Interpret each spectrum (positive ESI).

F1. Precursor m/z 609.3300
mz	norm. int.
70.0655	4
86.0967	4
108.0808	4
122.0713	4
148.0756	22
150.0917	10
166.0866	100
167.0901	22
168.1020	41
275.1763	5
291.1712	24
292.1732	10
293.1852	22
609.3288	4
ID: Ion formula C33H45N4O7+; adduct and structure open. Likely class: Tetrapyrroles and derivatives. tR 3.9 min.
Annotated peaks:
70.0655: C4H8N+
108.0808: C7H10N+
122.0713: C6H8N3+
148.0756: C9H10NO+
150.0917: C9H12NO+
166.0866: C9H12NO2+
168.1020: C9H14NO2+
275.1763: C16H23N2O2+
291.1712: C16H23N2O3+
293.1852: C16H25N2O3+
609.3288: C33H45N4O7+ (precursor)

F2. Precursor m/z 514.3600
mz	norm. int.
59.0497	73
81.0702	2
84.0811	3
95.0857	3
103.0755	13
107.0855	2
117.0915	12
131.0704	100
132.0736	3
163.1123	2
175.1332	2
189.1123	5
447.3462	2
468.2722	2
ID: C24H52NO10+; most likely C24H48O10 as [M+NH4]+. No structure assigned. tR 4.0 min.
Candidates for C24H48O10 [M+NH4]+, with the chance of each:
CC(O)COC(C)COC(C)COC(C)COC(C)COC(C)COC(C)COC(C)C(=O)O (in silico) (0.16)
CC(O)COC(C)COC(C)COC(C)C(=O)OC(C)COC(C)COC(C)COC(C)CO (0.08)
CC(O)COC(C)COC(C)COC(C)COC(C)COC(C)COC(C)COCCC(=O)O (0.04)
not listed (0.72)
Annotated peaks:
59.0497: C3H7O+
103.0755: C5H11O2+
117.0915: C6H13O2+
131.0704: C6H11O3+
189.1123: C9H17O4+

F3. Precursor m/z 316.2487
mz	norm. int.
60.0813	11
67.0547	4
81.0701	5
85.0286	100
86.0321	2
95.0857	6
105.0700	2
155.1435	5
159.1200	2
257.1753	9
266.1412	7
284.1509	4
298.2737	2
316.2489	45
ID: acylcarnitine; CAR 10:0; C17H33NO4; [M+H]+. tR 4.0 min.
Annotated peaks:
60.0813: C3H10N+
67.0547: C5H7+
81.0701: C6H9+
85.0286: C4H5O2+
95.0857: C7H11+
155.1435: C10H19O+
257.1753: C14H25O4+
316.2489: C17H34NO4+ (precursor)

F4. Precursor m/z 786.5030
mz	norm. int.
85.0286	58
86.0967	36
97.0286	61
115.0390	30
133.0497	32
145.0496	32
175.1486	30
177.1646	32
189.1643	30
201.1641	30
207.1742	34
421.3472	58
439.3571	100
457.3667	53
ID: Ion formula C41H72NO13+; adduct and structure open. Likely class: Prenol lipids. tR 4.1 min.
Annotated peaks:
85.0286: C4H5O2+
97.0286: C5H5O2+
115.0390: C5H7O3+
133.0497: C5H9O4+
145.0496: C6H9O4+
175.1486: C13H19+
177.1646: C13H21+
189.1643: C14H21+
201.1641: C15H21+
207.1742: C14H23O+
421.3472: C30H45O+
439.3571: C30H47O2+
457.3667: C30H49O3+

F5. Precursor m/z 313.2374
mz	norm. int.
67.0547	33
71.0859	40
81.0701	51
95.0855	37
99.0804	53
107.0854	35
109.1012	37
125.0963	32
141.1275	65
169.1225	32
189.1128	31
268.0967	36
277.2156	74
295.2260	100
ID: Ion formula C18H33O4+; adduct and structure open. tR 4.2 min.
Candidates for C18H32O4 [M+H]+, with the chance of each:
CCCCCC(=O)CCCC(=O)CCCCCCCC(=O)O (in silico) (0.08)
not listed (0.92)
Annotated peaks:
67.0547: C5H7+
71.0859: C5H11+
81.0701: C6H9+
95.0855: C7H11+
99.0804: C6H11O+
107.0854: C8H11+
109.1012: C8H13+
125.0963: C8H13O+
141.1275: C9H17O+
169.1225: C10H17O2+
189.1128: C9H17O4+
277.2156: C18H29O2+
295.2260: C18H31O3+

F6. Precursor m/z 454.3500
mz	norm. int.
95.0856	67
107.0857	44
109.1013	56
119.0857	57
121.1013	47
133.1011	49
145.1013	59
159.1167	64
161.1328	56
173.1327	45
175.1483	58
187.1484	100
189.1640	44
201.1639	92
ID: Ion formula probably C26H48NO5+. tR 4.3 min.
Annotated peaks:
95.0856: C7H11+
107.0857: C8H11+
109.1013: C8H13+
119.0857: C9H11+
121.1013: C9H13+
133.1011: C10H13+
145.1013: C11H13+
159.1167: C12H15+
161.1328: C12H17+
173.1327: C13H17+
175.1483: C13H19+
187.1484: C14H19+
189.1640: C14H21+
201.1639: C15H21+

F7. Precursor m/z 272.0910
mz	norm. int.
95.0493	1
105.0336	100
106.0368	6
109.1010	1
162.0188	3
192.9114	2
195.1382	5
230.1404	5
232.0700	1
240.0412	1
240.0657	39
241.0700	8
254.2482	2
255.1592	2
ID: C15H14NO4+; most likely C15H13NO4 as [M+H]+. No structure assigned. Likely class: Benzene and substituted derivatives. tR 4.6 min.
Annotated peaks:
105.0336: C7H5O+
240.0657: C14H10NO3+

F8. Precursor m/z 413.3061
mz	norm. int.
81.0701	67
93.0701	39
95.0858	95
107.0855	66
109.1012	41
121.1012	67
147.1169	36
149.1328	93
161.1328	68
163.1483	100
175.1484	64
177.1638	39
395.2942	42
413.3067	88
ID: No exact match. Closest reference: Obeticholic acid, CCC1C(O)C2C3CCC(C(C)CCC(=O)O)C3(C)CCC2C2(C)CCC(O)CC12 ([M+H-2H2O]+ 385.3101), shifted by +27.9949 (+CO). Ion formula C27H41O3+. The formula is firmer than the structure. tR 4.6 min.
Annotated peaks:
81.0701: C6H9+
93.0701: C7H9+
95.0858: C7H11+
107.0855: C8H11+
109.1012: C8H13+
121.1012: C9H13+
147.1169: C11H15+
149.1328: C11H17+
161.1328: C12H17+
163.1483: C12H19+
175.1484: C13H19+
177.1638: C13H21+
413.3067: C27H41O3+ (precursor)

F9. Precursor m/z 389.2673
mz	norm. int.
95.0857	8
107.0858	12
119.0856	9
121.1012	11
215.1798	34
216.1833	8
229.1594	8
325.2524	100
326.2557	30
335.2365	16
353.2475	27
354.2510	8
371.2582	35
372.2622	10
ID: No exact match. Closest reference: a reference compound, CC(C=CC(=O)O)C1CCC2C3CCC4CC(O)CCC4(C)C3CC(O)C12C ([M+H-H2O]+ 373.2737), shifted by +15.9949 (+O). That gives C24H37O4+. The scaffold is a hypothesis. tR 4.7 min.
Annotated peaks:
95.0857: C7H11+
107.0858: C8H11+
119.0856: C9H11+
121.1012: C9H13+
215.1798: C16H23+
229.1594: C16H21O+
325.2524: C23H33O+
335.2365: C24H31O+
353.2475: C24H33O2+
371.2582: C24H35O3+

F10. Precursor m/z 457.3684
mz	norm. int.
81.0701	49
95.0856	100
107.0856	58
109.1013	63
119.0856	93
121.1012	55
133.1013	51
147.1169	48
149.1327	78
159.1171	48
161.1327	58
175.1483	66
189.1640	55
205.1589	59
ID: C30H49O3+; most likely C30H48O3 as [M+H]+. No structure assigned. Likely class: Prenol lipids. tR 4.8 min.
Annotated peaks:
81.0701: C6H9+
95.0856: C7H11+
107.0856: C8H11+
109.1013: C8H13+
119.0856: C9H11+
121.1012: C9H13+
133.1013: C10H13+
147.1169: C11H15+
149.1327: C11H17+
159.1171: C12H15+
161.1327: C12H17+
175.1483: C13H19+
189.1640: C14H21+
205.1589: C14H21O+

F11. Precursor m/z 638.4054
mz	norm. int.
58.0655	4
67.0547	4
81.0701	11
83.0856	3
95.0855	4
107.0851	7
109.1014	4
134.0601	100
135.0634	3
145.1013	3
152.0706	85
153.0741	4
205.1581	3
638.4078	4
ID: Ion formula C38H56NO7+; adduct and structure open. Likely class: Prenol lipids. tR 5.0 min.
Annotated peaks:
81.0701: C6H9+
95.0855: C7H11+
107.0851: C8H11+
134.0601: C8H8NO+
152.0706: C8H10NO2+
638.4078: C38H56NO7+ (precursor)

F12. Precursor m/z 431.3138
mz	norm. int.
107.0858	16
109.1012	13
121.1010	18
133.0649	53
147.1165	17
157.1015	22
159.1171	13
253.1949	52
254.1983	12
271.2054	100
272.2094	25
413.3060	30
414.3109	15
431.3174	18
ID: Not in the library, but it fragments like diosgenin (CC1CCC2(OC1)OC1CC3C4CC=C5CC(O)CCC5(C)C4CCC3(C)C1C2C) offset by +15.9949 = +O. Ion C27H43O4+, neutral C27H42O4. The link is tentative. tR 5.1 min.
Annotated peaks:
107.0858: C8H11+
109.1012: C8H13+
121.1010: C9H13+
133.0649: C9H9O+
147.1165: C11H15+
157.1015: C12H13+
159.1171: C12H15+
253.1949: C19H25+
271.2054: C19H27O+
431.3174: C27H43O4+ (precursor)

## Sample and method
Species: Mus musculus
Instrument: Q Exactive
Preparation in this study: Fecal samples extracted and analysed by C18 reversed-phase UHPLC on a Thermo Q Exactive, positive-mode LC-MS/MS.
Latitude and longitude as deposited: 42.06 N, 87.67 W
Time: day 4 of sleep disruption
Treatment: sleep disruption
Method: C18 RP UHPLC, Q Exactive, positive mode
Medium: regular chow diet
Strain: C57BL/6N
Material: feces
Dataset: ONR MouseStudy
Tags: Sleep Disruption
